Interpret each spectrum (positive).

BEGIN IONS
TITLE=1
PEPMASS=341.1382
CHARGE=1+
137.0598 100 C8H9O2+
151.0756 6 C9H11O2+
175.0755 22 C11H11O2+
187.0754 28 C12H11O2+
189.0906 10 C12H13O2+
203.0859 8 C16H11+
211.0755 13 C14H11O2+
217.0861 11 C13H13O3+
231.0807 13 C17H11O+
239.0698 10 C15H11O3+
240.0778 6
247.0758 6 C17H11O2+
248.0828 11 C17H12O2+•
251.1054 8
255.0649 6 C15H11O4+
259.0750 7 C18H11O2+
263.1063 15 C18H15O2+
270.0882 22 C16H14O4+•
271.0960 26 C16H15O4+
276.0777 13 C18H12O3+•
279.1008 11
283.0961 7 C17H15O4+
291.1013 37 C19H15O3+
293.0810 6 C18H13O4+
296.1043 6
311.1270 14
323.1277 35 C20H19O4+
341.1355 48 precursor
END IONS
Composition C20H21O5+; not identified further. Collision energy 27.5.

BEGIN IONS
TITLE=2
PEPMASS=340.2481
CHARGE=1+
53.0395 3
70.0660 4
71.0500 13 C4H7O+
88.0764 100 C4H10NO+
253.1814 3
340.2504 12 precursor
END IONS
Composition C19H34NO4+; not identified further. Collision energy 27.5.

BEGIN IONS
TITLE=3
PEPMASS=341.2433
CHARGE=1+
56.0504 5 C3H6N+
67.0551 2
69.0708 3
97.1017 3
109.1016 10 C8H13+
119.0859 2
125.0964 4 C8H13O+
137.0960 4
153.1388 3
154.1227 100 C9H16NO+
170.1171 2
171.1492 42 C9H19N2O+
305.2223 4
306.2059 2
323.2332 14 C18H31N2O3+
341.2435 21 precursor
END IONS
Likely formula C18H32N2O4 ([M+H]+, ion C18H33N2O4+). Collision energy 27.5.

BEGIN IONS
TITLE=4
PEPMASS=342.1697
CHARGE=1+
58.0660 1
72.0817 1
154.1224 1
292.1535 1
310.1432 30 C19H20NO3+
312.1225 12 C18H18NO4+
324.1804 2
326.1386 5 C19H20NO4+
327.1462 33 C19H21NO4+•
342.1696 100 precursor
END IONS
Composition C20H24NO4+; not identified further. Collision energy 27.5.

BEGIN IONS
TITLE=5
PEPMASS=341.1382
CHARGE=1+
105.0703 2
119.0859 4
133.0646 3
137.0598 100 C8H9O2+
147.0442 3
147.0803 3
149.0600 2
161.0597 11 C10H9O2+
175.0753 42 C11H11O2+
177.0913 4
187.0755 8 C12H11O2+
189.0909 2
191.0853 5 C15H11+
199.0753 3
219.0803 13 C16H11O+
231.0805 3
247.0749 5 C17H11O2+
248.0819 2
251.1067 20 C17H15O2+
259.0750 3
279.1011 10 C18H15O3+
281.0817 2
291.1010 4
296.1036 2
309.1123 2
311.1277 23 C19H19O4+
323.1281 6 C20H19O4+
341.1390 19 precursor
END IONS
Composition C20H21O5+; not identified further. Collision energy 27.5.

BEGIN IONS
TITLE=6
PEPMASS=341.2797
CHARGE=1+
67.0551 25 C5H7+
69.0707 12 C5H9+
79.0549 7 C6H7+
81.0706 42 C6H9+
83.0863 19 C6H11+
93.0704 14 C7H9+
95.0862 48 C7H11+
97.1018 8 C7H13+
107.0860 14 C8H11+
109.1016 27 C8H13+
121.1015 10 C9H13+
123.1168 10 C9H15+
133.1015 8 C10H13+
135.1174 11 C10H15+
139.0752 9 C8H11O2+
147.1167 9 C11H15+
149.1327 19 C11H17+
154.1227 39 C9H16NO+
161.1327 8 C12H17+
171.1493 12 C9H19N2O+
212.1640 9 C12H22NO2+
260.2379 9 C18H30N+
261.2210 12 C18H29O+
289.2161 20
306.2429 8 C19H32NO2+
307.2266 9
324.2533 73 C19H34NO3+
341.2801 100 precursor
END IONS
Composition C19H37N2O3+; not identified further. Collision energy 27.5.

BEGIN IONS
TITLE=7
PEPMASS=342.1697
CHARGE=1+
114.0915 2 C6H12NO+
310.1435 34 C19H20NO3+
312.1230 12 C18H18NO4+
326.1381 5 C19H20NO4+
327.1465 34 C19H21NO4+•
342.1697 100 precursor
END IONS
Composition C20H24NO4+; not identified further. Collision energy 27.5.

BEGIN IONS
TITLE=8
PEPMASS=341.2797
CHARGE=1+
67.0551 25 C5H7+
69.0707 12 C5H9+
79.0549 7 C6H7+
81.0706 42 C6H9+
83.0863 19 C6H11+
93.0704 14 C7H9+
95.0862 48 C7H11+
97.1018 8 C7H13+
107.0860 14 C8H11+
109.1016 27 C8H13+
121.1015 10 C9H13+
123.1168 10 C9H15+
133.1015 8 C10H13+
135.1174 11 C10H15+
139.0752 9 C8H11O2+
147.1167 9 C11H15+
149.1327 19 C11H17+
154.1227 39 C9H16NO+
161.1327 8 C12H17+
171.1493 12 C9H19N2O+
212.1640 9 C12H22NO2+
260.2379 9 C18H30N+
261.2210 12 C18H29O+
289.2161 20
306.2429 8 C19H32NO2+
307.2266 9
324.2533 73 C19H34NO3+
341.2801 100 precursor
END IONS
Composition C19H37N2O3+; not identified further. Collision energy 27.5.

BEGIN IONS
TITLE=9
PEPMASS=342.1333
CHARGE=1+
58.0660 1
70.0658 5 C4H8N+
76.0515 2
81.0707 1
86.0972 2 C5H12N+
95.0862 1
109.1014 1
118.0502 1
177.0981 1
185.2205 1
189.0786 3
219.7723 1
243.0332 1
245.0464 1
266.0790 1
278.0810 1
281.1039 3
288.8597 1
292.0970 13 C18H14NO3+
294.0771 5 C17H12NO4+
301.0722 1
309.0990 11 C18H15NO4+•
310.1071 33 C18H16NO4+
312.0867 9 C17H14NO5+
326.1010 1
327.1098 17 C18H17NO5+•
334.1068 1
342.1333 100 precursor
END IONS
Likely formula C19H19NO5 ([M+H]+, ion C19H20NO5+). Collision energy 27.5.

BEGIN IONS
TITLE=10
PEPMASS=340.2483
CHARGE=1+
55.0552 34 C4H7+
67.0551 60 C5H7+
69.0707 63 C5H9+
79.0550 12 C6H7+
81.0707 81 C6H9+
83.0499 100 C5H7O+
83.0862 43 C6H11+
91.0549 18 C7H7+
93.0705 47 C7H9+
95.0860 37 C7H11+
105.0704 33 C8H9+
107.0860 42 C8H11+
109.1015 89 C8H13+
121.1013 17 C9H13+
123.1173 17 C9H15+
131.0853 15 C10H11+
133.1013 100 C10H13+
151.1116 63 C10H15O+
179.1050 10
183.1387 30 C11H19O2+
212.2373 11 C14H30N+
233.8998 10
275.9092 14
281.2672 16
298.2944 12
305.2109 34 C19H29O3+
322.2726 17
323.2238 12
END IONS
Likely formula C19H30O4 ([M+NH4]+, ion C19H34NO4+). Collision energy 27.5.

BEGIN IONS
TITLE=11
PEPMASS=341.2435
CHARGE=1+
67.0550 8 C5H7+
81.0706 9 C6H9+
91.0549 11 C7H7+
93.0706 10 C7H9+
95.0861 10 C7H11+
117.0702 8 C9H9+
119.0856 10 C9H11+
121.1015 13 C9H13+
131.0857 11 C10H11+
133.1013 13 C10H13+
135.0806 15 C9H11O+
135.1170 9 C10H15+
145.1012 17 C11H13+
147.1171 9 C11H15+
149.0962 23 C10H13O+
159.1170 23 C12H15+
163.1117 13 C11H15O+
201.1640 9 C15H21+
215.1793 8 C16H23+
225.1639 23 C17H21+
243.1743 21 C17H23O+
260.2010 13 C17H26NO+
261.1848 58 C17H25O2+
278.2116 24 C17H28NO2+
295.2380 100 C17H31N2O2+
305.2227 8 C18H29N2O2+
323.2329 51 C18H31N2O3+
341.2441 12 precursor
END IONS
Composition C18H33N2O4+; not identified further. Collision energy 27.5.

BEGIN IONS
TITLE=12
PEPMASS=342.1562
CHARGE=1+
70.0660 6
72.0816 3
83.0611 6 C4H7N2+ (piece *Cc1c[nH]cn1)
84.0815 3
93.0452 3
110.0717 100 C5H8N3+ histidine immonium
138.0664 2 C6H8N3O+ (piece *C(=O)C(N)Cc1c[nH]cn1)
156.0768 5 C6H10N3O2+
159.0917 3 C10H11N2+ tryptophan immonium
188.0707 2 C11H10NO2+ (piece *C(Cc1c[nH]c2ccccc12)C(=O)O)
257.1601 3
324.1452 5 C17H18N5O2+
342.1543 24 precursor
END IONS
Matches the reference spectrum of His Trp from METLIN. Formula C17H19N5O3, ion [M+H]+, structure c12ccccc1[nH]cc2CC(NC(=O)C(N)Cc1c[nH]cn1)C(=O)O. Isomers are not excluded. (Organic acids and derivatives / Carboxylic acids and derivatives). Collision energy 27.5.

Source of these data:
Source given for the study: Astragalus membranaceus
Mass spectrometer: Q Exactive
Study: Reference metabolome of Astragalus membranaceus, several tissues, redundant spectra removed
